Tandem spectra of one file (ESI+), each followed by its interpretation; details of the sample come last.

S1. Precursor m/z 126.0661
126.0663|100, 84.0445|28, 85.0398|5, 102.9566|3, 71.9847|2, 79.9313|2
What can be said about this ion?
Likely formula C5H7N3O ([M+H]+, ion C5H8N3O+). (p = 0.96). Observed at 11.7 min.
Possible structures for C5H7N3O [M+H]+ (probability): 21% 2-amino-4-hydroxy-6-methylpyrimidine, Cc1cc(O)nc(N)n1 | 79% something else
Fragment ions: 84.0445 C4H6NO+ loss of CH2N2 | 85.0398 C3H5N2O+ loss of C2H3N | 126.0663 C5H8N3O+ precursor

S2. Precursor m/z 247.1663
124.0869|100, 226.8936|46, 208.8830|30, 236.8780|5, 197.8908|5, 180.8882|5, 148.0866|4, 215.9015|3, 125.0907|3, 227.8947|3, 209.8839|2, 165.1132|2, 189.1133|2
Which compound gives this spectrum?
The ion is C12H19N6+. Another ion of the same compound would help confirm this. (p = 0.92). Observed at 11.8 min.
Fragment ions: 124.0869 C6H10N3+

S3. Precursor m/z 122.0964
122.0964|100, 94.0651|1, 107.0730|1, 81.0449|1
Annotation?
Likely formula C8H11N ([M+H]+, ion C8H12N+). (p = 0.99). Observed at 11.7 min.
Possible structures for C8H11N [M+H]+ (probability): 35% 5-Ethyl-2-methylpyridine, CCc1ccc(C)nc1 | 18% 2-Ethylaniline, CCc1ccccc1N | 13% N-ethylaniline, CCNc1ccccc1 | 34% something else
Fragment ions: 94.0651 C6H8N+ loss of C2H4 | 107.0730 C7H9N+• | 122.0964 C8H12N+ precursor

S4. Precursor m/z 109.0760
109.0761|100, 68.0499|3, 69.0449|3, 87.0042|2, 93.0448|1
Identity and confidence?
The ion is C6H9N2+. (p = 1.00). Observed at 11.7 min.
Fragment ions: 68.0499 C4H6N+ loss of C2H3N | 69.0449 C3H5N2+ loss of C3H4 | 93.0448 C5H5N2+ loss of CH4 | 109.0761 C6H9N2+ precursor

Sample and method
Source: Rattus norvegicus
Instrument: Q Exactive
Preparation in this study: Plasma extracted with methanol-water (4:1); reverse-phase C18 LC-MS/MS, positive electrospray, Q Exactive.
Extract: methanol-water (4:1)
Method: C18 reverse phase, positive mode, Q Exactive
Light cycle: normal light-dark
Treatment: control diet
Strain: Sprague-Dawley
Material: blood plasma
Latitude and longitude as deposited: 40.10 N, 102.50 W
Time: day 60
Study: ONR Primary - Rat - plasma
